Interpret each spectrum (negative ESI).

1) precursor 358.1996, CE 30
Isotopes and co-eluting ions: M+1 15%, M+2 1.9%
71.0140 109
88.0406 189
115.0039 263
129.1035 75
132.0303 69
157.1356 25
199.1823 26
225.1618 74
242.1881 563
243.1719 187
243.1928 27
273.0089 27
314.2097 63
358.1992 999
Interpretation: Ion formula C16H28N3O6-; adduct and structure open. Retention time: 288 s.
Peak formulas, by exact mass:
  71.0140: C3H3O2-
  88.0406: C3H6NO2-
  115.0039: C4H3O4-
  129.1035: C6H13N2O-
  132.0303: C4H6NO4-
  157.1356: C8H17N2O-
  199.1823: C11H23N2O-
  225.1618: C12H21N2O2-
  242.1881: C12H24N3O2-
  243.1719: C12H23N2O3-
  314.2097: C15H28N3O4-
  358.1992: C16H28N3O6- (precursor)

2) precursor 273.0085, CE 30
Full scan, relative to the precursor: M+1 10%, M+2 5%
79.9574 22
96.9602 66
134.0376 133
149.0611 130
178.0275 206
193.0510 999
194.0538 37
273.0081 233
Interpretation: Ion C10H9O7S-, likely [M-H]- of C10H10O7S; structure open. Retention time: 289 s.
Peak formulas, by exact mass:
  96.9602: HO4S-
  134.0376: C8H6O2-•
  149.0611: C9H9O2-
  178.0275: C9H6O4-•
  193.0510: C10H9O4-
  273.0081: C10H9O7S- (precursor)
Possible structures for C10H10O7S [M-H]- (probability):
  ferulic acid 4-sulfate, COc1cc(C=CC(=O)O)ccc1OS(=O)(=O)O: 0.48
  Isoferulic acid 3-sulfate, COc1ccc(C=CC(=O)O)cc1OS(=O)(=O)O: 0.09
  not listed: 0.43

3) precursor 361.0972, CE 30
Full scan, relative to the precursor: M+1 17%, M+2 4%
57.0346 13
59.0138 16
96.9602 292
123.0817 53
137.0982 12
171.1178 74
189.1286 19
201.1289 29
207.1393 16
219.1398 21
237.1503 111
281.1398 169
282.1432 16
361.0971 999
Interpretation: Ion C15H21O8S-, likely [M-H]- of C15H22O8S; structure open. Retention time: 291 s.
Peak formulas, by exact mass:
  57.0346: C3H5O-
  59.0138: C2H3O2-
  96.9602: HO4S-
  123.0817: C8H11O-
  137.0982: C9H13O-
  171.1178: C13H15-
  189.1286: C13H17O-
  201.1289: C14H17O-
  207.1393: C13H19O2-
  219.1398: C14H19O2-
  237.1503: C14H21O3-
  281.1398: C15H21O5-
  361.0971: C15H21O8S- (precursor)

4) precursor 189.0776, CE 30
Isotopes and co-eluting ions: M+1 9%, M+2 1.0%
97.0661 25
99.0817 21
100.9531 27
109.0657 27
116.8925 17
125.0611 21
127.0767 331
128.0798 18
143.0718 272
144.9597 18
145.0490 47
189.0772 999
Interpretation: Ion formula C8H13O5-; adduct and structure open. Retention time: 291 s.
Peak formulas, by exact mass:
  97.0661: C6H9O-
  99.0817: C6H11O-
  109.0657: C7H9O-
  125.0611: C7H9O2-
  127.0767: C7H11O2-
  143.0718: C7H11O3-
  189.0772: C8H13O5- (precursor)

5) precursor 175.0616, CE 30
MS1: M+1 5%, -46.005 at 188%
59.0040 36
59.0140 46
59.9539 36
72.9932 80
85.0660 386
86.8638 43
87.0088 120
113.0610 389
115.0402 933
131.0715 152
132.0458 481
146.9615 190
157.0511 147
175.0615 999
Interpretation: Ion formula C7H11O5-; adduct and structure open. Retention time: 293 s.
Peak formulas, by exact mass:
  59.0140: C2H3O2-
  72.9932: C2HO3-
  85.0660: C5H9O-
  87.0088: C3H3O3-
  113.0610: C6H9O2-
  115.0402: C5H7O3-
  131.0715: C6H11O3-
  157.0511: C7H9O4-
  175.0615: C7H11O5- (precursor)

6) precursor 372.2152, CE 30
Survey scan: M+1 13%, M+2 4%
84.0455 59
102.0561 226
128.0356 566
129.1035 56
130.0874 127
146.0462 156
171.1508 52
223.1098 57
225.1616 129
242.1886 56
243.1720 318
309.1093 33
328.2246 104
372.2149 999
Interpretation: Ion formula C17H30N3O6-; adduct and structure open. Retention time: 294 s.
Peak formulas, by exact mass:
  84.0455: C4H6NO-
  102.0561: C4H8NO2-
  128.0356: C5H6NO3-
  129.1035: C6H13N2O-
  130.0874: C6H12NO2-
  146.0462: C5H8NO4-
  171.1508: C9H19N2O-
  223.1098: C11H15N2O3-
  225.1616: C12H21N2O2-
  243.1720: C12H23N2O3-
  328.2246: C16H30N3O4-
  372.2149: C17H30N3O6- (precursor)

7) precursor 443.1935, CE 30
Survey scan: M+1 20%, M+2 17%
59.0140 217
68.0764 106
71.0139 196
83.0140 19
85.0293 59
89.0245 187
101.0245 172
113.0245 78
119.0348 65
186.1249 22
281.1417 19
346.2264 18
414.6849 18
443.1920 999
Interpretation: Ion C21H31O10-, likely [M-H]- of C21H32O10; structure open. Retention time: 295 s.
Peak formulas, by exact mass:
  59.0140: C2H3O2-
  71.0139: C3H3O2-
  83.0140: C4H3O2-
  85.0293: C4H5O2-
  89.0245: C3H5O3-
  101.0245: C4H5O3-
  113.0245: C5H5O3-
  119.0348: C4H7O4-
  443.1920: C21H31O10- (precursor)
Possible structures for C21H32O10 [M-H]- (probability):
  dihydrophaseic acid 4-O-glucoside, CC(C=CC1(O)C2(C)COC1(C)CC(OC1OC(CO)C(O)C(O)C1O)C2)=CC(=O)O: 0.16
  not listed: 0.84

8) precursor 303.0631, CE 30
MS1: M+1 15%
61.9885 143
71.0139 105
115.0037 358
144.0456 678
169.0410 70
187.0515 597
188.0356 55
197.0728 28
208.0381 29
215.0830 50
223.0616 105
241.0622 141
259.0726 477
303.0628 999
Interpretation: Ion formula C14H11N2O6-; adduct and structure open. Class: Carboxylic acids and derivatives. Retention time: 297 s.
Peak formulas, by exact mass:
  71.0139: C3H3O2-
  115.0037: C4H3O4-
  144.0456: C9H6NO-
  187.0515: C10H7N2O2-
  188.0356: C10H6NO3-
  197.0728: C12H9N2O-
  215.0830: C12H11N2O2-
  241.0622: C13H9N2O3-
  259.0726: C13H11N2O4-
  303.0628: C14H11N2O6- (precursor)

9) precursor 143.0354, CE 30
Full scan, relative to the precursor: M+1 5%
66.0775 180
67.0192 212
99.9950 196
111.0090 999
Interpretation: Ion formula C6H7O4-; adduct and structure open. Retention time: 300 s.
Peak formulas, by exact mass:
  67.0192: C4H3O-
  111.0090: C5H3O3-
Possible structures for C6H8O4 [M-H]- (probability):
  5-hydroxy-5-(methoxymethyl)furan-2-one, COCC1(O)C=CC(=O)O1: 0.28
  Pentenomycin I, O=C1C=CC(O)C1(O)CO: 0.09
  C=C(CC(=O)OC)C(=O)O: 0.09
  not listed: 0.54

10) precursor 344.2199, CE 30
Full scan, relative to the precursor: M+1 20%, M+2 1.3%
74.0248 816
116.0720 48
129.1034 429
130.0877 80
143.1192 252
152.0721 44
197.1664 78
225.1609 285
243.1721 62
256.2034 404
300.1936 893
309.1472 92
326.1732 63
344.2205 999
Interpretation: Ion C16H30N3O5-, likely [M-H]- of C16H31N3O5; structure open. Retention time: 303 s.
Peak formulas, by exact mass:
  74.0248: C2H4NO2-
  116.0720: C5H10NO2-
  129.1034: C6H13N2O-
  130.0877: C6H12NO2-
  143.1192: C7H15N2O-
  152.0721: C8H10NO2-
  197.1664: C11H21N2O-
  225.1609: C12H21N2O2-
  243.1721: C12H23N2O3-
  256.2034: C13H26N3O2-
  300.1936: C14H26N3O4-
  344.2205: C16H30N3O5- (precursor)

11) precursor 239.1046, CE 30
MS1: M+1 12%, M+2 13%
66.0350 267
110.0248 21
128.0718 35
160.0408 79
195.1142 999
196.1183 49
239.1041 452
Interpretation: Ion C11H15N2O4-, likely [M-H]- of C11H16N2O4; structure open. Retention time: 304 s.
Peak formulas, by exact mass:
  66.0350: C4H4N-
  160.0408: C9H6NO2-
  195.1142: C10H15N2O2-
  239.1041: C11H15N2O4- (precursor)
Possible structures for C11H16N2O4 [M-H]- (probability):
  NC(CCCCn1cccc1C(=O)O)C(=O)O (in silico): 0.17
  not listed: 0.83

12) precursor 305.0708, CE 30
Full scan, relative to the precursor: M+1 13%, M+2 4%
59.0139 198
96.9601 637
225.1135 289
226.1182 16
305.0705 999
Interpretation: Ion C12H17O7S-, likely [M-H]- of C12H18O7S; structure open. Retention time: 306 s.
Peak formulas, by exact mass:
  59.0139: C2H3O2-
  96.9601: HO4S-
  225.1135: C12H17O4-
  305.0705: C12H17O7S- (precursor)
Possible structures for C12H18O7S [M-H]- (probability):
  Sulfo jasmonate, O=C(O)CC1CCC(=O)C1CC=CCCOS(=O)(=O)O: 0.30
  CC(C=CCC1C(=O)CCC1CC(=O)O)OS(=O)(=O)O: 0.07
  not listed: 0.63

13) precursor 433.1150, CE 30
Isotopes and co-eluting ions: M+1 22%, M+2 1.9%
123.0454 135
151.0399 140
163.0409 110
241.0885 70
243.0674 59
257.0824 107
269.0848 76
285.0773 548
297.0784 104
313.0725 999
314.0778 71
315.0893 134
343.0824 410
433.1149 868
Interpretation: Ion C21H21O10-, likely [M-H]- of C21H22O10; structure open. Retention time: 306 s.
Peak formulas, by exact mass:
  123.0454: C7H7O2-
  151.0399: C8H7O3-
  163.0409: C9H7O3-
  241.0885: C15H13O3-
  243.0674: C14H11O4-
  257.0824: C15H13O4-
  285.0773: C16H13O5-
  297.0784: C17H13O5-
  313.0725: C17H13O6-
  315.0893: C17H15O6-
  343.0824: C18H15O7-
  433.1149: C21H21O10- (precursor)

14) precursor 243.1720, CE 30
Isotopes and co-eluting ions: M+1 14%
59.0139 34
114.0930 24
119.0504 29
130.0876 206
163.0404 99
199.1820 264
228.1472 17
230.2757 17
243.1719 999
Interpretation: Ion C12H23N2O3-, likely [M-H]- of C12H24N2O3; structure open. Retention time: 307 s.
Peak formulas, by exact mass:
  59.0139: C2H3O2-
  114.0930: C6H12NO-
  119.0504: C8H7O-
  130.0876: C6H12NO2-
  199.1820: C11H23N2O-
  243.1719: C12H23N2O3- (precursor)
Possible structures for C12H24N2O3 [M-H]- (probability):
  H-Leu-Ile-OH, CCC(C)C(NC(=O)C(N)CC(C)C)C(=O)O: 0.10
  Isoleucylisoleucine, CCC(C)C(N)C(=O)NC(C(=O)O)C(C)CC: 0.06
  H-Ile-Leu-OH, CCC(C)C(N)C(=O)NC(CC(C)C)C(=O)O: 0.05
  Leucylleucine, CC(C)CC(N)C(=O)NC(CC(C)C)C(=O)O: 0.04
  not listed: 0.75

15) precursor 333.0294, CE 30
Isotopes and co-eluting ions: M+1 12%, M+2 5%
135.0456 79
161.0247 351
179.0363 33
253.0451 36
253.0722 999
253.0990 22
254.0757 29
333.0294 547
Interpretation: Ion C12H13O9S-, likely [M-H]- of C12H14O9S; structure open. Retention time: 307 s.
Peak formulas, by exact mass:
  135.0456: C8H7O2-
  161.0247: C9H5O3-
  253.0722: C12H13O6-
  333.0294: C12H13O9S- (precursor)

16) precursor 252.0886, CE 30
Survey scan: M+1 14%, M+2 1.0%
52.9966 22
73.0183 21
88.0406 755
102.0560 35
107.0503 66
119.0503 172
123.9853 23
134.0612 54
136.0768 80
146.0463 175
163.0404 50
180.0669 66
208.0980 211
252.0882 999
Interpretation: Level 2: N-Lactoyl-tyrosine (N-Lac-Tyr) | C12H15NO5 | [M-H]- | C(O)(=NC(Cc1ccc(O)cc1)C(=O)O)C(C)O. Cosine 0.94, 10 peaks. Retention time: 311 s.
Peak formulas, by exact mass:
  88.0406: C3H6NO2-
  102.0560: C4H8NO2-
  107.0503: C7H7O- from *Cc1ccc(O)cc1
  119.0503: C8H7O-
  134.0612: C8H8NO-
  136.0768: C8H10NO-
  146.0463: C5H8NO4- from *C(N=C(O)C(C)O)C(=O)O
  163.0404: C9H7O3- from *C(Cc1ccc(O)cc1)C(=O)O
  180.0669: C9H10NO3-
  208.0980: C11H14NO3-
  252.0882: C12H14NO5- (precursor)

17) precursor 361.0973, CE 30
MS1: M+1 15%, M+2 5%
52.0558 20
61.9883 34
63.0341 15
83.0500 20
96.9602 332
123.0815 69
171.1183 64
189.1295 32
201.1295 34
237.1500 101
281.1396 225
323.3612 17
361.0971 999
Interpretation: Ion formula C15H21O8S-; adduct and structure open. Retention time: 312 s.
Peak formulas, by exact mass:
  83.0500: C5H7O-
  96.9602: HO4S-
  123.0815: C8H11O-
  171.1183: C13H15-
  189.1295: C13H17O-
  201.1295: C14H17O-
  237.1500: C14H21O3-
  281.1396: C15H21O5-
  361.0971: C15H21O8S- (precursor)

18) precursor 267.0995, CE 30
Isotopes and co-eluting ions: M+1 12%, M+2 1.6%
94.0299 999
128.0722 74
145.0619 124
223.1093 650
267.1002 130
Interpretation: Ion C12H15N2O5-, likely [M-H]- of C12H16N2O5; structure open. Retention time: 315 s.
Peak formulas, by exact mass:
  94.0299: C5H4NO-
  128.0722: C6H10NO2-
  145.0619: C5H9N2O3-
  223.1093: C11H15N2O3-
  267.1002: C12H15N2O5- (precursor)
Possible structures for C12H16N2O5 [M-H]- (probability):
  NC(CCCCn1cc(C(=O)O)ccc1=O)C(=O)O: 0.18
  NC(CCCCn1c(C=O)ccc1C(=O)O)C(=O)O (in silico): 0.15
  not listed: 0.67

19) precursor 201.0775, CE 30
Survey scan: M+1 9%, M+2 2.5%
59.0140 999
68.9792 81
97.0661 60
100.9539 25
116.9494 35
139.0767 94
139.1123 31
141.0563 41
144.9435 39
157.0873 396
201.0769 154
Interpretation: Ion C9H13O5-, likely [M-H]- of C9H14O5; structure open. Retention time: 317 s.
Peak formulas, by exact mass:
  59.0140: C2H3O2-
  97.0661: C6H9O-
  139.0767: C8H11O2-
  141.0563: C7H9O3-
  157.0873: C8H13O3-
  201.0769: C9H13O5- (precursor)

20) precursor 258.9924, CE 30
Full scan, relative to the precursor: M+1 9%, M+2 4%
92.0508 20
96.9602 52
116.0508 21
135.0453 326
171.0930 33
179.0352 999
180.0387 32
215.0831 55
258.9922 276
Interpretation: Ion C9H7O7S-, likely [M-H]- of C9H8O7S; structure open. Retention time: 318 s.
Peak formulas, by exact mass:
  96.9602: HO4S-
  135.0453: C8H7O2-
  179.0352: C9H7O4-
  258.9922: C9H7O7S- (precursor)
Possible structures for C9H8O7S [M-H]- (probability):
  caffeic acid 3-sulfate, O=C(O)C=Cc1ccc(O)c(OS(=O)(=O)O)c1: 0.17
  Caffeic acid 4-O-sulfate, O=C(O)C=Cc1ccc(OS(=O)(=O)O)c(O)c1: 0.17
  not listed: 0.66

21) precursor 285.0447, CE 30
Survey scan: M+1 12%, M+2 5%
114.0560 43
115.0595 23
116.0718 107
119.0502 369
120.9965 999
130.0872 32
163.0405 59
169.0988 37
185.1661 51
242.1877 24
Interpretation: Ion C12H13O6S-, likely [M-H]- of C12H14O6S; structure open. Retention time: 319 s.
Peak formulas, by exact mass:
  119.0502: C8H7O-
  120.9965: C3H5O3S-
  163.0405: C9H7O3-

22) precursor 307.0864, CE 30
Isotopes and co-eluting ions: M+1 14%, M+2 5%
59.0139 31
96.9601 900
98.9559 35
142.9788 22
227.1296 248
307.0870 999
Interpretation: Ion C12H19O7S-, likely [M-H]- of C12H20O7S; structure open. Retention time: 319 s.
Peak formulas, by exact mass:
  96.9601: HO4S-
  227.1296: C12H19O4-
  307.0870: C12H19O7S- (precursor)
Possible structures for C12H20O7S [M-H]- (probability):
  11-sulfooxy-9,10-dihydrojasmonic acid, CC(CCCC1C(=O)CCC1CC(=O)O)OS(=O)(=O)O: 0.08
  12-sulfooxy-9,10-dihydrojasmonic acid, O=C(O)CC1CCC(=O)C1CCCCCOS(=O)(=O)O: 0.06
  not listed: 0.86

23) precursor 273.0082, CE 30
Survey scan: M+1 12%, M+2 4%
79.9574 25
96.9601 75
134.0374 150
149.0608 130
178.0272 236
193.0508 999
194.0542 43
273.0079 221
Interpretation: Ion C10H9O7S-, likely [M-H]- of C10H10O7S; structure open. Retention time: 320 s.
Peak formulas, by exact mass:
  96.9601: HO4S-
  134.0374: C8H6O2-•
  149.0608: C9H9O2-
  178.0272: C9H6O4-•
  193.0508: C10H9O4-
  273.0079: C10H9O7S- (precursor)
Possible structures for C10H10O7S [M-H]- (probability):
  ferulic acid 4-sulfate, COc1cc(C=CC(=O)O)ccc1OS(=O)(=O)O: 0.48
  Isoferulic acid 3-sulfate, COc1ccc(C=CC(=O)O)cc1OS(=O)(=O)O: 0.09
  not listed: 0.43

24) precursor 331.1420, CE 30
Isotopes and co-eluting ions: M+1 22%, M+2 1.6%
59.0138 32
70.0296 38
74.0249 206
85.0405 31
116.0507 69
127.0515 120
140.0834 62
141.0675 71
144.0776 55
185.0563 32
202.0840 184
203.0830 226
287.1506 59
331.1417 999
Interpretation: Ion C16H19N4O4-, likely [M-H]- of C16H20N4O4; structure open. Retention time: 320 s.
Peak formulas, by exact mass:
  59.0138: C2H3O2-
  70.0296: C3H4NO-
  74.0249: C2H4NO2-
  85.0405: C3H5N2O-
  116.0507: C8H6N-
  127.0515: C5H7N2O2-
  140.0834: C6H10N3O-
  141.0675: C6H9N2O2-
  144.0776: C5H10N3O2-
  185.0563: C7H9N2O4-
  202.0840: C7H12N3O4-
  203.0830: C11H11N2O2-
  287.1506: C15H19N4O2-
  331.1417: C16H19N4O4- (precursor)
Possible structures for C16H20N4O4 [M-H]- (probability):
  NC(=O)C(N)CCC(=O)NC(Cc1c[nH]c2ccccc12)C(=O)O: 0.24
  CC(N)C(=O)NCC(=O)NC(Cc1c[nH]c2ccccc12)C(=O)O: 0.15
  Glutaminyl-tryptophan, NC(=O)CCC(N)C(=O)NC(Cc1c[nH]c2ccccc12)C(=O)O: 0.14
  CC(NC(=O)CN)C(=O)NC(Cc1c[nH]c2ccccc12)C(=O)O: 0.07
  not listed: 0.40

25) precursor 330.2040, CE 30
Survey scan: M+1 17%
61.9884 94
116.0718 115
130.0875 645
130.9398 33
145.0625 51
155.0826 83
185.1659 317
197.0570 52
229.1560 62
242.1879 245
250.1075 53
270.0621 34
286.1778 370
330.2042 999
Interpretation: Ion formula C15H28N3O5-; adduct and structure open. Retention time: 327 s.
Peak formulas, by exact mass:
  116.0718: C5H10NO2-
  130.0875: C6H12NO2-
  145.0625: C5H9N2O3-
  155.0826: C7H11N2O2-
  185.1659: C10H21N2O-
  229.1560: C11H21N2O3-
  242.1879: C12H24N3O2-
  286.1778: C13H24N3O4-
  330.2042: C15H28N3O5- (precursor)

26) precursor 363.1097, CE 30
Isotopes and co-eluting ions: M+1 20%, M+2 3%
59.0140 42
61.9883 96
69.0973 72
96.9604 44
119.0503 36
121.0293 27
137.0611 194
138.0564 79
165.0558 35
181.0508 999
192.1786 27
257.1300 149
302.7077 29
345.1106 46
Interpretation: Ion formula C18H19O8-; adduct and structure open. Retention time: 327 s.
Peak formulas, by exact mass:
  59.0140: C2H3O2-
  137.0611: C8H9O2-
  181.0508: C9H9O4-

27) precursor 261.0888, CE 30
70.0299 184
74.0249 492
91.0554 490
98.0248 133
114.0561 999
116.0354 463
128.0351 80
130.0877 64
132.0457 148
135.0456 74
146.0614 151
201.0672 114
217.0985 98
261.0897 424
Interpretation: Ion formula C13H13N2O4-; adduct and structure open. Class: Carboxylic acids and derivatives. Retention time: 327 s.
Peak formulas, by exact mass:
  70.0299: C3H4NO-
  74.0249: C2H4NO2-
  91.0554: C7H7-
  98.0248: C4H4NO2-
  114.0561: C5H8NO2-
  116.0354: C4H6NO3-
  128.0351: C5H6NO3-
  132.0457: C8H6NO-
  135.0456: C8H7O2-
  146.0614: C9H8NO-
  201.0672: C11H9N2O2-
  217.0985: C12H13N2O2-
  261.0897: C13H13N2O4- (precursor)

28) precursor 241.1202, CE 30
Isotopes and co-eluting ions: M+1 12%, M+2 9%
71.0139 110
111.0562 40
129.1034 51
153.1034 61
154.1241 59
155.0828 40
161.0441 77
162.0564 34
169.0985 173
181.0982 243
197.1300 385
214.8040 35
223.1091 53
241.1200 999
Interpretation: Ion formula C11H17N2O4-; adduct and structure open. Retention time: 329 s.
Peak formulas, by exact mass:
  71.0139: C3H3O2-
  111.0562: C5H7N2O-
  129.1034: C6H13N2O-
  153.1034: C8H13N2O-
  154.1241: C9H16NO-
  155.0828: C7H11N2O2-
  162.0564: C9H8NO2-
  169.0985: C8H13N2O2-
  181.0982: C9H13N2O2-
  197.1300: C10H17N2O2-
  223.1091: C11H15N2O3-
  241.1200: C11H17N2O4- (precursor)

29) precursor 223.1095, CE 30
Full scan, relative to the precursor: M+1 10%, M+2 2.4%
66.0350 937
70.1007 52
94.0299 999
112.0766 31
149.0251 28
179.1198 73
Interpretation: Ion C11H15N2O3-, likely [M-H]- of C11H16N2O3; structure open. Retention time: 329 s.
Peak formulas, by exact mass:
  66.0350: C4H4N-
  94.0299: C5H4NO-
  179.1198: C10H15N2O-
Possible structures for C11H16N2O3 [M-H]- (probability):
  2-amino-6-(2-formylpyrrol-1-yl)hexanoic acid, NC(CCCCn1cccc1C=O)C(=O)O: 0.11
  not listed: 0.89

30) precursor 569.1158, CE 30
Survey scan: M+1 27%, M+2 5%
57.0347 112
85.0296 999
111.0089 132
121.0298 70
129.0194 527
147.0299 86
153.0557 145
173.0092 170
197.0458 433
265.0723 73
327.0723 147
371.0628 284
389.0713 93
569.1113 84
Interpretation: Ion formula C24H25O16-; adduct and structure open. Retention time: 330 s.
Peak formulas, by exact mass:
  57.0347: C3H5O-
  85.0296: C4H5O2-
  111.0089: C5H3O3-
  121.0298: C7H5O2-
  129.0194: C5H5O4-
  147.0299: C5H7O5-
  153.0557: C8H9O3-
  173.0092: C6H5O6-
  197.0458: C9H9O5-
  265.0723: C13H13O6-
  327.0723: C14H15O9-
  371.0628: C15H15O11-
  389.0713: C15H17O12-
  569.1113: C24H25O16- (precursor)

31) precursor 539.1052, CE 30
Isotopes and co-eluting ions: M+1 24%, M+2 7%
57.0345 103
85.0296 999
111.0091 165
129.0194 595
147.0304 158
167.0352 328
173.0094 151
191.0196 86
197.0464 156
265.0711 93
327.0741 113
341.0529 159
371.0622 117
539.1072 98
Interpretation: Ion C23H23O15-, likely [M-H]- of C23H24O15; structure open. Retention time: 330 s.
Peak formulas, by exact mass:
  57.0345: C3H5O-
  85.0296: C4H5O2-
  111.0091: C5H3O3-
  129.0194: C5H5O4-
  147.0304: C5H7O5-
  167.0352: C8H7O4-
  173.0094: C6H5O6-
  191.0196: C6H7O7-
  197.0464: C9H9O5-
  265.0711: C13H13O6-
  327.0741: C14H15O9-
  341.0529: C14H13O10-
  371.0622: C15H15O11-
  539.1072: C23H23O15- (precursor)
Possible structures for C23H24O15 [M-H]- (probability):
  COc1cc(C(=O)OC(C(=O)O)C(O)C(O)C(OC(=O)c2cc(OC)c(O)c(OC)c2)C(=O)O)ccc1O (in silico): 0.11
  not listed: 0.89

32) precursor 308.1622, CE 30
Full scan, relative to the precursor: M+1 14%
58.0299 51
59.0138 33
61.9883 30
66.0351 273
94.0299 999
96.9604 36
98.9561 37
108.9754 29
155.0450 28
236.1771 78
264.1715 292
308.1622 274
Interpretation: Tentative composition C15H22N3O4-. Retention time: 331 s.
Peak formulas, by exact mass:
  58.0299: C2H4NO-
  66.0351: C4H4N-
  94.0299: C5H4NO-
  236.1771: C13H22N3O-
  264.1715: C14H22N3O2-
  308.1622: C15H22N3O4- (precursor)

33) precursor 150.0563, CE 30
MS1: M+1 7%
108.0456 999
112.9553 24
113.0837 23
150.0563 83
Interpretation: Ion C8H8NO2-, likely [M-H]- of C8H9NO2; structure open. Retention time: 332 s.
Peak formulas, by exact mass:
  108.0456: C6H6NO-
  150.0563: C8H8NO2- (precursor)
Possible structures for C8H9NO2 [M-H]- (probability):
  2-Acetamidophenol, CC(=O)Nc1ccccc1O: 0.11
  not listed: 0.89

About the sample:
Acquired on: Thermo Scientific Q Exactive Plus
